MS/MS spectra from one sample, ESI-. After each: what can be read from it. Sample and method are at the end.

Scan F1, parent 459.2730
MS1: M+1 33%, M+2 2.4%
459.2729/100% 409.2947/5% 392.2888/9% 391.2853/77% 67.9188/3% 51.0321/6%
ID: Composition C25H40NaO6-; not identified further. This ion alone may not settle the call. Estimated probability 0.91. Observed at 739 s. CE 30.
Peak formulas, by exact mass: m/z 391.2853 C24H39O4- (loss of CHNaO2); m/z 459.2729 C25H40NaO6- (precursor)

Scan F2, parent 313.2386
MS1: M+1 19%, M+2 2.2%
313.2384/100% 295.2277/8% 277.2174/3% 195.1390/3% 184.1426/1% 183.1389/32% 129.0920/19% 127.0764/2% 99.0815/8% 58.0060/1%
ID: C18H34O4, seen as [M-H]-: FA 18:1;O2. Belongs to fatty acid. Observed at 764 s. CE 30.
Peak formulas, by exact mass: m/z 99.0815 C6H11O-; m/z 127.0764 C7H11O2-; m/z 129.0920 C7H13O2-; m/z 183.1389 C11H19O2-; m/z 195.1390 C12H19O2-; m/z 277.2174 C18H29O2- (loss of 2 H2O); m/z 295.2277 C18H31O3- (loss of H2O); m/z 313.2384 C18H33O4- (precursor)

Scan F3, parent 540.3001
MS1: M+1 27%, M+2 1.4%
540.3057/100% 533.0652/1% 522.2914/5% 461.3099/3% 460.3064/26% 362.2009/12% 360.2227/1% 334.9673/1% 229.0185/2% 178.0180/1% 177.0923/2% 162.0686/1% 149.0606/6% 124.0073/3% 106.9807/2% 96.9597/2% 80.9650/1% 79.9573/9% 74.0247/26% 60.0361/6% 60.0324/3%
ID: Unknown. Observed at 770 s. CE 30.

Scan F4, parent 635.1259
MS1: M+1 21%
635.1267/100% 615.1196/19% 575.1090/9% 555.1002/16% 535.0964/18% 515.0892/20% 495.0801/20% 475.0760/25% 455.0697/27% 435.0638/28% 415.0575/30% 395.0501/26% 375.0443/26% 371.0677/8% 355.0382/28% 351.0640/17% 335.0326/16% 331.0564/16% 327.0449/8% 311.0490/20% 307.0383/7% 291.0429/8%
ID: Unknown. Observed at 776 s. CE 30.

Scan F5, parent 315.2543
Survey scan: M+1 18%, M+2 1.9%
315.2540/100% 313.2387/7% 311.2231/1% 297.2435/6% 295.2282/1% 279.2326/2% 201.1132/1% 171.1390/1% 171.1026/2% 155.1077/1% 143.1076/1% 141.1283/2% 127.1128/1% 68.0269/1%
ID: Putatively 9,10-Dihydroxystearic acid (C18H36O4, [M-H]-): CCCCCCCCC(O)C(O)CCCCCCCC(=O)O The spectrum does not place double bonds or branches. Class: Lipids and lipid-like molecules / Fatty Acyls. Observed at 777 s. CE 30.
Peak formulas, by exact mass: m/z 127.1128 C8H15O-; m/z 141.1283 C9H17O-; m/z 155.1077 C9H15O2-; m/z 171.1026 C9H15O3-; m/z 171.1390 C10H19O2-; m/z 201.1132 C10H17O4-; m/z 279.2326 C18H31O2- (loss of 2 H2O); m/z 297.2435 C18H33O3- (loss of H2O); m/z 315.2540 C18H35O4- (precursor)

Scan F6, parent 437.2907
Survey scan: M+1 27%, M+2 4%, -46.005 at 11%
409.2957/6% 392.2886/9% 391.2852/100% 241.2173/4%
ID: Composition C25H41O6-; not identified further. Likely class: Steroids and steroid derivatives. Estimated probability 1.00. Observed at 779 s. CE 30.
Peak formulas, by exact mass: m/z 391.2852 C24H39O4- (loss of CH2O2); m/z 409.2957 C24H41O5- (loss of CO)

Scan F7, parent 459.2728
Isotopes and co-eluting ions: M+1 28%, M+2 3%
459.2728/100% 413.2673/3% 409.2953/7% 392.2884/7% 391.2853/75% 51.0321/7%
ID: Composition C25H40NaO6-; not identified further. This ion alone may not settle the call. Estimated probability 0.98. Observed at 780 s. CE 30.

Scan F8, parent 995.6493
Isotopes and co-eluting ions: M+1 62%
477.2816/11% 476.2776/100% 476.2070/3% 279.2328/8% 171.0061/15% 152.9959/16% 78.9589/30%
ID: Not annotated. Observed at 786 s. CE 30.

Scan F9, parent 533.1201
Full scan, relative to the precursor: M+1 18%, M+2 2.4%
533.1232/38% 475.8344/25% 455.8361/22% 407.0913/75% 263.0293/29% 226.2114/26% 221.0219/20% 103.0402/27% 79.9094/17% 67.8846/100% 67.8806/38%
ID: No annotation. Observed at 787 s. CE 30.

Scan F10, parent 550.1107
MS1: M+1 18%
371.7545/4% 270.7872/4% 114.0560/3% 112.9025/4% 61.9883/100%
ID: No annotation. Observed at 788 s. CE 30.

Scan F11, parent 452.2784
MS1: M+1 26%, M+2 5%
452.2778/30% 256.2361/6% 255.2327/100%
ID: Level 3: LPE 16:0 | C21H44NO7P | [M-H]-. Observed at 790 s. CE 30.
Peak formulas, by exact mass: m/z 255.2327 C16H31O2-; m/z 452.2778 C21H43NO7P- (precursor)

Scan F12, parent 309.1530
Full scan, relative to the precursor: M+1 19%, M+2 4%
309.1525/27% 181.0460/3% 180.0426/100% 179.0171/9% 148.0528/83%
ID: Not annotated. Observed at 793 s. CE 30.

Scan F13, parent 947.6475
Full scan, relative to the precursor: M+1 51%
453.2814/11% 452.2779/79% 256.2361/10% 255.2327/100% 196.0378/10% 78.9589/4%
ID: No confident match or formula. Observed at 799 s. CE 30.

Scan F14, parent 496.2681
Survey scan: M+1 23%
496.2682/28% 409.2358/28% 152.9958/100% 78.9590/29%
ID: LPS 16:0, C22H44NO9P, [M-H]- (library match). (lysophosphatidylserine). Observed at 801 s. CE 30.
Peak formulas, by exact mass: m/z 78.9590 O3P-; m/z 152.9958 C3H6O5P-; m/z 409.2358 C19H38O7P- (loss of C3H5NO2); m/z 496.2682 C22H43NO9P- (precursor)

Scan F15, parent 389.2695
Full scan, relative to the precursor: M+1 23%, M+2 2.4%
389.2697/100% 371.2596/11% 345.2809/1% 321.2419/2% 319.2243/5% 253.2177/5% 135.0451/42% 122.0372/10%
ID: Likely formula C24H38O4 ([M-H]-, ion C24H37O4-). Estimated probability 0.99. Observed at 839 s. CE 30.
Possible structures for C24H38O4 [M-H]- (probability): 0.19 Cc1cc(O)cc2c1OC(C)(CCCC(C)CCCC(C)CCC(=O)O)CC2 (in silico); 0.81 something else
Peak formulas, by exact mass: m/z 122.0372 C7H6O2-•; m/z 135.0451 C8H7O2-; m/z 253.2177 C16H29O2-; m/z 321.2419 C20H33O3- (loss of C4H4O); m/z 371.2596 C24H35O3- (loss of H2O); m/z 389.2697 C24H37O4- (precursor)

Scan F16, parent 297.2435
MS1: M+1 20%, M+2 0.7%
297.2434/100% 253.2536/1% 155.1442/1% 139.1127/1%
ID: Composition C18H33O3-; not identified further. Estimated probability 1.00. Observed at 845 s. CE 30.
Peak formulas, by exact mass: m/z 139.1127 C9H15O-; m/z 155.1442 C10H19O-; m/z 253.2536 C17H33O- (loss of CO2); m/z 297.2434 C18H33O3- (precursor)

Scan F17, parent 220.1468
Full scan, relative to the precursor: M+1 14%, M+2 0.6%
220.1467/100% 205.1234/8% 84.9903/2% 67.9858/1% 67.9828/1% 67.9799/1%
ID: No annotation. Observed at 849 s. CE 30.

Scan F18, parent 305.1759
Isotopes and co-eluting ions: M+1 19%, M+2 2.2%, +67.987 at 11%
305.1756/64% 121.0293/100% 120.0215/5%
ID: Likely formula C18H26O4 ([M-H]-, ion C18H25O4-). Likely class: Benzene and substituted derivatives. Estimated probability 0.98. Observed at 851 s. CE 30.
Possible structures for C18H26O4 [M-H]- (probability): 0.10 4-(8-methylnonoxycarbonyl)benzoic acid, CC(C)CCCCCCCOC(=O)c1ccc(C(=O)O)cc1; 0.05 4-(2-propylheptoxycarbonyl)benzoic acid, CCCCCC(CCC)COC(=O)c1ccc(C(=O)O)cc1; 0.85 something else
Peak formulas, by exact mass: m/z 121.0293 C7H5O2-; m/z 305.1756 C18H25O4- (precursor)

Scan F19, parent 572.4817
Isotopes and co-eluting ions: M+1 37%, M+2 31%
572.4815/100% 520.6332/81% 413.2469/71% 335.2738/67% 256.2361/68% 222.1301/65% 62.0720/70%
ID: No confident match or formula. Observed at 860 s. CE 30.

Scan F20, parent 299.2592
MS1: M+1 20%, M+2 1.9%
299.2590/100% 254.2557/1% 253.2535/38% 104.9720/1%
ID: Composition C18H35O3-; not identified further. Likely class: Fatty Acyls. Estimated probability 1.00. Observed at 911 s. CE 30.
Peak formulas, by exact mass: m/z 253.2535 C17H33O- (loss of CH2O2); m/z 299.2590 C18H35O3- (precursor)

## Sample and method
Acquired on: Thermo Scientific Q Exactive Plus
Repository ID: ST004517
